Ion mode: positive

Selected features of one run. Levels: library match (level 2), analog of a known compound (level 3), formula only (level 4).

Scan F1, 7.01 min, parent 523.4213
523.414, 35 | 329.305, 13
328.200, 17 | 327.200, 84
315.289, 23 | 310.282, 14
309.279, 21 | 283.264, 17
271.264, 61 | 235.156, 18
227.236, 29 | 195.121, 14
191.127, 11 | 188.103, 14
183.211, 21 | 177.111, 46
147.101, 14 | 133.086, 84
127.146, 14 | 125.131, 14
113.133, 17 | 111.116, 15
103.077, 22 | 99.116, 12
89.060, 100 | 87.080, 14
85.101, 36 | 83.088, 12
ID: Likely formula C28H58O8 ([M+H]+, ion C28H59O8+).
Fragment ions: 85.101 = C6H13+; 87.080 = C5H11O+; 99.116 = C7H15+; 113.133 = C8H17+; 147.101 = C7H15O3+; 191.127 = C9H19O4+; 227.236 = C15H31O+; 315.289 = C19H39O3+; 327.200 = C14H31O8+; 329.305 = C20H41O3+; 523.414 = C28H59O8+ precursor
Chance of each structure for C28H58O8 [M+H]+: 26% CCCCCCCCCCCCCCOCCOCCOCCOCCOCCOCCOCCO; 12% CCCCCCCCCCCCCOCCOCCOCCOCCOCCOCCOCCOC; 62% other

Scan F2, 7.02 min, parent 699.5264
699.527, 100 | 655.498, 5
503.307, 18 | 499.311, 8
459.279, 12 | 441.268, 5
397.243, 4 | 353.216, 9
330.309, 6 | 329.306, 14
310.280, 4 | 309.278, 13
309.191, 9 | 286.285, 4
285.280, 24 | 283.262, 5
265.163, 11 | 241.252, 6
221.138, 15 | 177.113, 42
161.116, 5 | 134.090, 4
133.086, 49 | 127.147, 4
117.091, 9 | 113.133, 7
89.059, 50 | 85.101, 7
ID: Likely formula C36H74O12 ([M+H]+, ion C36H75O12+).
Fragment ions: 85.101 = C6H13+; 89.059 = C4H9O2+; 113.133 = C8H17+; 117.091 = C6H13O2+; 127.147 = C9H19+; 161.116 = C8H17O3+; 221.138 = C10H21O5+; 241.252 = C16H33O+; 265.163 = C12H25O6+; 283.262 = C18H35O2+; 309.191 = C14H29O7+; 309.278 = C20H37O2+; 353.216 = C16H33O8+; 397.243 = C18H37O9+; 441.268 = C20H41O10+; 459.279 = C20H43O11+; 499.311 = C23H47O11+; 503.307 = C22H47O12+; 655.498 = C34H71O11+ loss of C2H4O; 699.527 = C36H75O12+ precursor
Chance of each structure for C36H74O12 [M+H]+: 47% CCCCCCCCCCCCCCOCCOCCOCCOCCOCCOCCOCCOCCOCCOCCOCCO; 53% other

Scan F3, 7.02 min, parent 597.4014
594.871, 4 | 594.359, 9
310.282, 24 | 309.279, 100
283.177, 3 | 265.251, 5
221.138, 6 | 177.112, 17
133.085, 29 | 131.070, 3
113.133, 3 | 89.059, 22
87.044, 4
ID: Unassigned.

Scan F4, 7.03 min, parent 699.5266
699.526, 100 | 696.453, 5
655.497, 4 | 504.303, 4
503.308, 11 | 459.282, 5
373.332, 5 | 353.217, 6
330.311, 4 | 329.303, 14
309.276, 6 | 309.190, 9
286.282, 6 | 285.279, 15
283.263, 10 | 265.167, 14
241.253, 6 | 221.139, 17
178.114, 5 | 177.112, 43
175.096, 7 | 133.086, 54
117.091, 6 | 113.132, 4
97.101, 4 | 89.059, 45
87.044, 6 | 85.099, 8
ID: Likely formula C36H74O12 ([M+H]+, ion C36H75O12+). Likely class: Organooxygen compounds.
Fragment ions: 87.044 = C4H7O2+; 89.059 = C4H9O2+; 97.101 = C7H13+; 113.132 = C8H17+; 117.091 = C6H13O2+; 175.096 = C8H15O4+; 221.139 = C10H21O5+; 241.253 = C16H33O+; 283.263 = C18H35O2+; 285.279 = C18H37O2+; 309.190 = C14H29O7+; 329.303 = C20H41O3+; 353.217 = C16H33O8+; 655.497 = C34H71O11+ loss of C2H4O; 699.526 = C36H75O12+ precursor
Chance of each structure for C36H74O12 [M+H]+: 47% CCCCCCCCCCCCCCOCCOCCOCCOCCOCCOCCOCCOCCOCCOCCOCCO; 53% other

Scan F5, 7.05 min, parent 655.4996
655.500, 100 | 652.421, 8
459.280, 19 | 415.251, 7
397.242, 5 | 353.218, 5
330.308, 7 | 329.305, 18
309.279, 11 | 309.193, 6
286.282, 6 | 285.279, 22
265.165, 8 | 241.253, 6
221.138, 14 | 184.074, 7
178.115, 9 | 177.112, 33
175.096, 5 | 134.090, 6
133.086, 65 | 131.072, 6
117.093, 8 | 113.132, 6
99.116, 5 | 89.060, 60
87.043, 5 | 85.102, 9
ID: Likely formula C34H70O11 ([M+H]+, ion C34H71O11+).
Fragment ions: 85.102 = C6H13+; 87.043 = C4H7O2+; 89.060 = C4H9O2+; 99.116 = C7H15+; 113.132 = C8H17+; 175.096 = C8H15O4+; 221.138 = C10H21O5+; 285.279 = C18H37O2+; 309.279 = C20H37O2+; 329.305 = C20H41O3+; 397.242 = C18H37O9+; 459.280 = C20H43O11+; 655.500 = C34H71O11+ precursor
Chance of each structure for C34H70O11 [M+H]+: 47% CCCCCCCCCCCCCCOCCOCCOCCOCCOCCOCCOCCOCCOCCOCCO; 53% other

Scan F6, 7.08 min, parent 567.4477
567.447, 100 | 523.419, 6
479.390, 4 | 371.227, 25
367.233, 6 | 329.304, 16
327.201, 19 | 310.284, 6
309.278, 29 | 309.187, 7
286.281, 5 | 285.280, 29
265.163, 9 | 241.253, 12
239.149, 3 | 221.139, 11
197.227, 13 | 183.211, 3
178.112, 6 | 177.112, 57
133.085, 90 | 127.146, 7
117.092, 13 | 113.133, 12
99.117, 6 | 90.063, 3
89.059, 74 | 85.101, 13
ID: Likely formula C30H62O9 ([M+H]+, ion C30H63O9+).
Fragment ions: 85.101 = C6H13+; 89.059 = C4H9O2+; 99.117 = C7H15+; 113.133 = C8H17+; 197.227 = C14H29+; 241.253 = C16H33O+; 265.163 = C12H25O6+; 309.278 = C20H37O2+; 327.201 = C14H31O8+; 329.304 = C20H41O3+; 367.233 = C17H35O8+; 371.227 = C16H35O9+; 523.419 = C28H59O8+ loss of C2H4O; 567.447 = C30H63O9+ precursor
Chance of each structure for C30H62O9 [M+H]+: 49% CCCCCCCCCCCCCCOCCOCCOCCOCCOCCOCCOCCOCCO; 51% other

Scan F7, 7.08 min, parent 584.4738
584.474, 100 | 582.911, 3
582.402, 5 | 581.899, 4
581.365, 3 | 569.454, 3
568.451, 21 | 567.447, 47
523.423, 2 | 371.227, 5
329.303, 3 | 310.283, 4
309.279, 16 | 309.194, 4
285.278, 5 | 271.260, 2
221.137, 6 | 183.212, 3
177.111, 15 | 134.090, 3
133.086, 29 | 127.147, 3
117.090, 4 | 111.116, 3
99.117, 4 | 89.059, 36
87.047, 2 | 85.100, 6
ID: Likely formula C30H62O9 ([M+NH4]+, ion C30H66NO9+).
Fragment ions: 89.059 = C4H9O2+; 99.117 = C7H15+; 111.116 = C8H15+; 117.090 = C6H13O2+; 127.147 = C9H19+; 221.137 = C10H21O5+; 285.278 = C18H37O2+; 309.279 = C20H37O2+; 371.227 = C16H35O9+; 567.447 = C30H63O9+ loss of NH3; 584.474 = C30H66NO9+ precursor
Chance of each structure for C30H62O9 [M+NH4]+: 51% CCCCCCCCCCCCCCOCCOCCOCCOCCOCCOCCOCCOCCO; 49% other

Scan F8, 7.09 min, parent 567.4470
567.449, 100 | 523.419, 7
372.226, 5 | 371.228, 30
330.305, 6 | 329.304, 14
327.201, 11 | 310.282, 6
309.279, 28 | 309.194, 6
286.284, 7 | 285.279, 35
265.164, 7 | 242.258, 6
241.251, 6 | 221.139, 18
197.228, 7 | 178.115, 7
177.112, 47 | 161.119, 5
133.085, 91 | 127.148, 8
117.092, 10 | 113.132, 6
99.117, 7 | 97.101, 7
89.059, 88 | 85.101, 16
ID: Likely formula C30H62O9 ([M+H]+, ion C30H63O9+).
Fragment ions: 85.101 = C6H13+; 89.059 = C4H9O2+; 97.101 = C7H13+; 99.117 = C7H15+; 113.132 = C8H17+; 127.148 = C9H19+; 221.139 = C10H21O5+; 241.251 = C16H33O+; 265.164 = C12H25O6+; 285.279 = C18H37O2+; 309.279 = C20H37O2+; 327.201 = C14H31O8+; 329.304 = C20H41O3+; 371.228 = C16H35O9+; 523.419 = C28H59O8+ loss of C2H4O; 567.449 = C30H63O9+ precursor
Chance of each structure for C30H62O9 [M+H]+: 49% CCCCCCCCCCCCCCOCCOCCOCCOCCOCCOCCOCCOCCO; 51% other

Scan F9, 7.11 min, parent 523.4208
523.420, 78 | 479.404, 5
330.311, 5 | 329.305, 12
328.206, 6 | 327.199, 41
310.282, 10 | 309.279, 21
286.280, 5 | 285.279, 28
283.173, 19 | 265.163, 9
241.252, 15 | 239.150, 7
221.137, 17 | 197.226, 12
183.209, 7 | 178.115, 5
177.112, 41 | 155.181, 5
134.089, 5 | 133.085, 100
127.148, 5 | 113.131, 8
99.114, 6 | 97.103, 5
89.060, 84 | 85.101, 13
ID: Likely formula C28H58O8 ([M+H]+, ion C28H59O8+).
Fragment ions: 85.101 = C6H13+; 113.131 = C8H17+; 127.148 = C9H19+; 197.226 = C14H29+; 241.252 = C16H33O+; 285.279 = C18H37O2+; 329.305 = C20H41O3+; 523.420 = C28H59O8+ precursor
Chance of each structure for C28H58O8 [M+H]+: 45% CCCCCCCCCCCCCCOCCOCCOCCOCCOCCOCCOCCO; 55% other

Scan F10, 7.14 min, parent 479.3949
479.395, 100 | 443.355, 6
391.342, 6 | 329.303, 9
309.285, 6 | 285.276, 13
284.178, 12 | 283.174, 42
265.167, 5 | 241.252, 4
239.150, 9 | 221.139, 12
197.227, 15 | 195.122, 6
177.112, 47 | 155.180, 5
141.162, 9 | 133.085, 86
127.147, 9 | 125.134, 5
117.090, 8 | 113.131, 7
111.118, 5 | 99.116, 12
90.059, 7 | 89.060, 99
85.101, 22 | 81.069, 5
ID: Likely formula C26H54O7 ([M+H]+, ion C26H55O7+).
Fragment ions: 85.101 = C6H13+; 99.116 = C7H15+; 111.118 = C8H15+; 113.131 = C8H17+; 117.090 = C6H13O2+; 127.147 = C9H19+; 195.122 = C8H19O5+; 241.252 = C16H33O+; 283.174 = C12H27O7+; 391.342 = C22H47O5+ loss of C4H8O2; 479.395 = C26H55O7+ precursor
Chance of each structure for C26H54O7 [M+H]+: 47% 3,6,9,12,15,18-Hexaoxadotriacontan-1-ol, CCCCCCCCCCCCCCOCCOCCOCCOCCOCCOCCO; 53% other

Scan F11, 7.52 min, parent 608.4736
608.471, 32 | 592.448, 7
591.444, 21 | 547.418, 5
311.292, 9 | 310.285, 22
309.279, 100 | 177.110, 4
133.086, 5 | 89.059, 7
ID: Likely formula C32H62O9 ([M+NH4]+, ion C32H66NO9+).
Fragment ions: 309.279 = C20H37O2+; 547.418 = C30H59O8+ loss of C2H7NO; 591.444 = C32H63O9+ loss of NH3; 608.471 = C32H66NO9+ precursor
Chance of each structure for C32H62O9 [M+NH4]+: 17% CCCCCCCCC=CCCCCCCCC(=O)OCCOCCOCCOCCOCCOCCOCCO (in silico); 83% other

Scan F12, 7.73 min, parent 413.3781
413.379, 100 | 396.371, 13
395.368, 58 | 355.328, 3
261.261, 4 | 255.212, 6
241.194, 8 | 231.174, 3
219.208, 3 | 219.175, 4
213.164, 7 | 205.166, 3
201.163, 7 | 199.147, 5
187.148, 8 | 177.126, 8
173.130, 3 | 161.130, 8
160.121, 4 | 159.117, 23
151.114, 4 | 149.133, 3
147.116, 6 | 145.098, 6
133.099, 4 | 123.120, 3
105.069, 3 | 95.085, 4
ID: Composition C29H49O+; not identified further.
Fragment ions: 95.085 = C7H11+; 147.116 = C11H15+; 159.117 = C12H15+; 177.126 = C12H17O+; 187.148 = C14H19+; 201.163 = C15H21+; 213.164 = C16H21+; 231.174 = C16H23O+; 395.368 = C29H47+ loss of H2O; 413.379 = C29H49O+ precursor
Chance of each structure: 18% Ikshusterol, CCC(CCC(C)C1CCC2C3C(O)C=C4CC(O)CCC4(C)C3CCC12C)C(C)C as [M+H-H2O]+; 8% CC(C)CCCC(C)C1CCC2C3=CC=C4CCC(O)CCC4(C)C(CCC21C)C3 as [M+H]+; 4% CCC12CCC(O)CC1=CC=C1C2CCC2(CC)C1CCC2C(C)CCCC(C)C as [M+H]+; 70% other

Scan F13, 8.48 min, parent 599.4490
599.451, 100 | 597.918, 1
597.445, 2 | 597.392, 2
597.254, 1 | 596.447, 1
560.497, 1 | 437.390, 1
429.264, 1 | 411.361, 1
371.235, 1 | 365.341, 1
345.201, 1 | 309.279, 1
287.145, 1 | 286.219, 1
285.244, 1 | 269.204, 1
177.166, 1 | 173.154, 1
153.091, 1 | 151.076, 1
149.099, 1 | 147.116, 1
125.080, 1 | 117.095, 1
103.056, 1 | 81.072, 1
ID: Unassigned.

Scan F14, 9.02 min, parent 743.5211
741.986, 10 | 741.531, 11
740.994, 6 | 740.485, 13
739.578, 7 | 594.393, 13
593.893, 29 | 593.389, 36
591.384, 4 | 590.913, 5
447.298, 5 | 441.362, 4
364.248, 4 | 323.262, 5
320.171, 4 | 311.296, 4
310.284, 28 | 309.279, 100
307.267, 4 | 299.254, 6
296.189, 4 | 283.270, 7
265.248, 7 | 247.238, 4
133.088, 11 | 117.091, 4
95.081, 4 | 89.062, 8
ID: Unknown.

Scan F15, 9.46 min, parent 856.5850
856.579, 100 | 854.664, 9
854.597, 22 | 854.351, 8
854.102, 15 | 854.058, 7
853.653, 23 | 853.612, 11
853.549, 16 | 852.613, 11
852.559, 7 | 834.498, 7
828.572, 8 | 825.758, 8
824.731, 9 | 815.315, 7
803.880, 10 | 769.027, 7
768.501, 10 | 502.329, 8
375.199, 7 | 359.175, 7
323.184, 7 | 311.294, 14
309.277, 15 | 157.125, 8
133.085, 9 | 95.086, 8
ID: No confident match or formula.

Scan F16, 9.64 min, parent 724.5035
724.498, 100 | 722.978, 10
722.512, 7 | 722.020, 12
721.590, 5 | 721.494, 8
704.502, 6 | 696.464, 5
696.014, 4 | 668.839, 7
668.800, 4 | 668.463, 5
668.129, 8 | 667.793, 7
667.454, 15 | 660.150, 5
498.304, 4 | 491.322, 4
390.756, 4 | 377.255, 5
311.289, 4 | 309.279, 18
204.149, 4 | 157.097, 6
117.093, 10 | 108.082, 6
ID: Unassigned.

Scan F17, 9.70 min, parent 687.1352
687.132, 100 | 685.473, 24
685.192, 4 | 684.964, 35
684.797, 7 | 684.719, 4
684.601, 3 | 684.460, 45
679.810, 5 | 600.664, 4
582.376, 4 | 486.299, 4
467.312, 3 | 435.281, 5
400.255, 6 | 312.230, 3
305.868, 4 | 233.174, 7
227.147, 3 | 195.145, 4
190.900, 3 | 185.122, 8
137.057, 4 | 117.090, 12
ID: Not annotated.

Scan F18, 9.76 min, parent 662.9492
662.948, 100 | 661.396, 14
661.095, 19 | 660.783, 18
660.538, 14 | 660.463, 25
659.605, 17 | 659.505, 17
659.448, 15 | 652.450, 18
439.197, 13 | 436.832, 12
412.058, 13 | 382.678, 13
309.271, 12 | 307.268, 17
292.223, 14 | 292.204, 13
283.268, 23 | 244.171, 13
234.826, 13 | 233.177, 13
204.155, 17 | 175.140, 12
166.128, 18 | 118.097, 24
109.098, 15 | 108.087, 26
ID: Not annotated.

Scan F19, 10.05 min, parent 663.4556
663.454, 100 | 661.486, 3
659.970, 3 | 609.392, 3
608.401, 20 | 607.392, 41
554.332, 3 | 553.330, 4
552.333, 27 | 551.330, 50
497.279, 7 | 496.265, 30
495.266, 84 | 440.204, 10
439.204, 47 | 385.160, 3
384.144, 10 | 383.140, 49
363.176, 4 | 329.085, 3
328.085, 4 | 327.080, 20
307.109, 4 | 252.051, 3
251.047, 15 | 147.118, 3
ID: Tris(2,4-di-tert-butylphenyl)phosphate, C42H63O4P, [M+H]+, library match (level 2). SMILES CC(C)(C)c1ccc(OP(=O)(Oc2ccc(C(C)(C)C)cc2C(C)(C)C)Oc2ccc(C(C)(C)C)cc2C(C)(C)C)c(C(C)(C)C)c1 Stereochemistry is not determined.
Fragment ions: 383.140 = C22H24O4P+; 495.266 = C30H40O4P+; 552.333 = C34H49O4P+•; 607.392 = C38H56O4P+ loss of C4H8; 663.454 = C42H64O4P+ precursor

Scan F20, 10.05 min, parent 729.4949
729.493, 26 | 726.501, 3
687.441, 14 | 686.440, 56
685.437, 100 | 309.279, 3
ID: No confident match or formula.

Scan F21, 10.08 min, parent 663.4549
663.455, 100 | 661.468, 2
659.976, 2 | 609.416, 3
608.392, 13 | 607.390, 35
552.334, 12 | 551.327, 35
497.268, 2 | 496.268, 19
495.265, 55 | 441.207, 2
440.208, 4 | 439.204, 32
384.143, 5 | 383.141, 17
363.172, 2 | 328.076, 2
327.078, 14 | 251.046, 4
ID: Putatively Tris(2,4-di-tert-butylphenyl)phosphate (C42H63O4P, [M+H]+): CC(C)(C)c1ccc(OP(=O)(Oc2ccc(C(C)(C)C)cc2C(C)(C)C)Oc2ccc(C(C)(C)C)cc2C(C)(C)C)c(C(C)(C)C)c1.
Fragment ions: 327.078 = C18H16O4P+; 383.141 = C22H24O4P+; 439.204 = C26H32O4P+; 495.265 = C30H40O4P+; 551.327 = C34H48O4P+; 552.334 = C34H49O4P+•; 607.390 = C38H56O4P+ loss of C4H8; 663.455 = C42H64O4P+ precursor
